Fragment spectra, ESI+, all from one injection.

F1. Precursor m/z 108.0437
strong (>30%): 51.023 [C4H3+] 52.017 [C3H2N+] 53.038 [C4H5+] 55.017 [C3H3O+] 67.041 80.048 [C5H6N+]
medium (5-30%): 50.016 53.996 [C2NO+] 55.052 55.933 56.031 63.024 [C5H3+] 67.077 68.010 79.015 79.035 81.045 95.033
weak (<5%): 56.005
Composition C6H6NO+; not identified further. Confidence 1.00. Retention time: 0.4 min.

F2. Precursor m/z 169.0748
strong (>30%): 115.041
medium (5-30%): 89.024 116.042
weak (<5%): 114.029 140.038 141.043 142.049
C11H9N2+; most likely C11H8N2 as [M+H]+. No structure assigned. Confidence 0.98. Retention time: 1.1 min.
Chance of each structure for C11H8N2 [M+H]+: Norharman, c1ccc2c(c1)[nH]c1cnccc12: 38% | 5-Carboline, c1ccc2c(c1)[nH]c1ccncc12: 5% | Carboline, c1ccc2c(c1)[nH]c1ncccc12: 4% | N#CC1C2=CC=NC2=CC2=CCC21: 3% | something else: 50%

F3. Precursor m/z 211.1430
strong (>30%): 70.066 [C4H8N+] 72.081 [C4H10N+] 86.097 [C5H12N+] 100.074 [C5H10NO+] 140.143 [C9H18N+] 211.144 [precursor]
medium (5-30%): 55.052 57.068 60.085 72.046 84.082 [C5H10N+] 87.096 98.064 110.059 [C6H8NO+] 114.088 116.051 123.072 124.911 138.129 140.049 141.149 153.065 [C7H9N2O2+] 154.072 156.045 165.138 [C10H17N2+] 168.099 168.136 [C10H18NO+] 169.076 183.148 [C10H19N2O+] 185.156
weak (<5%): 69.069 73.085 127.083
Composition C11H19N2O2+; not identified further. Likely class: Carboxylic acids and derivatives. Confidence 1.00. Retention time: 1.3 min.

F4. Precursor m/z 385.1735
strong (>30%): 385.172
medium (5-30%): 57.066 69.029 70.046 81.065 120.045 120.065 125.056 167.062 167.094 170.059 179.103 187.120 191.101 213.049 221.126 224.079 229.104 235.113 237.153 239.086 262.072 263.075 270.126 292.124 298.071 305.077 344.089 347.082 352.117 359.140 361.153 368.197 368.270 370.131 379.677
No annotation. Retention time: 1.5 min.

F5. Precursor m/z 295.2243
strong (>30%): 55.017 [C3H3O+] 67.052 69.067 81.070 [C6H9+] 91.053 [C7H7+] 111.080 [C7H11O+]
medium (5-30%): 55.055 [C4H7+] 57.070 [C4H9+] 71.085 [C5H11+] 79.053 [C6H7+] 83.086 [C6H11+] 85.064 [C5H9O+] 85.098 93.067 95.047 95.085 [C7H11+] 99.079 [C6H11O+] 105.067 109.098 112.084 119.085 [C9H11+] 121.098 133.098 136.112 137.062 139.073 141.128 [C9H17O+] 147.113 151.111 [C10H15O+] 162.130 163.110 [C11H15O+] 165.125 167.139 185.076 249.219 [C17H29O+] 259.203 [C18H27O+]
Composition C18H31O3+; not identified further. Confidence 1.00. Retention time: 2.0 min.

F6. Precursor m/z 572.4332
strong (>30%): 71.084 [C5H11+] 73.063 [C4H9O+] 85.102 [C6H13+] 89.060 [C4H9O2+] 133.083 161.115 177.112 [C8H17O4+] 229.213 [C14H29O2+]
medium (5-30%): 57.067 58.074 90.064 134.093 185.184 215.172 221.133 [C17H17+] 222.137 230.211 [C13H28NO2+] 273.242 [C16H33O3+] 274.253 [C19H32N+] 284.175 327.215 354.223 393.064 405.325 415.249 [C18H39O10+] 417.250 420.054 428.491 505.210 511.085 537.321 555.405 [C28H59O10+] 556.138 556.408 [C27H58NO10+]
weak (<5%): 117.093 424.348
Composition C28H62NO10+; not identified further. Likely class: Organooxygen compounds. Confidence 0.91. Retention time: 2.4 min.

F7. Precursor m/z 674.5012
strong (>30%): 674.505 [precursor]
medium (5-30%): 89.058 [C4H9O2+] 657.473 [C33H69O12+]
weak (<5%): 71.086 [C5H11+] 73.068 87.048 117.089 133.088 161.111 177.112 [C8H17O4+] 178.112 199.202 221.139 [C10H21O5+] 243.231 [C15H31O2+] 287.257 [C17H35O3+] 331.291 398.241 441.264 503.300 [C22H47O12+] 505.326 658.479 660.332
Composition C33H72NO12+; not identified further. Likely class: Organooxygen compounds. Confidence 0.99. Retention time: 2.4 min.

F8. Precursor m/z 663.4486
strong (>30%): 495.260 551.327 [C34H48O4P+] 552.327 607.389 [C38H56O4P+] 608.391 663.453 [precursor]
medium (5-30%): 57.072 205.047 439.205 [C26H32O4P+] 553.336 609.397
weak (<5%): 74.097 87.046 301.161 327.079 411.268 450.324 496.278
Neutral formula C42H63O4P ([M+H]+); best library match Tris(2,4-di-tert-butylphenyl)phosphate, SMILES CC(C)(C)c1ccc(OP(=O)(Oc2ccc(C(C)(C)C)cc2C(C)(C)C)Oc2ccc(C(C)(C)C)cc2C(C)(C)C)c(C(C)(C)C)c1. (Organic acids and derivatives / Organic phosphoric acids and derivatives). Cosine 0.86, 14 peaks. Retention time: 4.0 min.

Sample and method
Organism or sample type: Antarctic bacteria
Instrument: Agilent QTOF
This injection: treatment: untreated control; medium: IMA
Project: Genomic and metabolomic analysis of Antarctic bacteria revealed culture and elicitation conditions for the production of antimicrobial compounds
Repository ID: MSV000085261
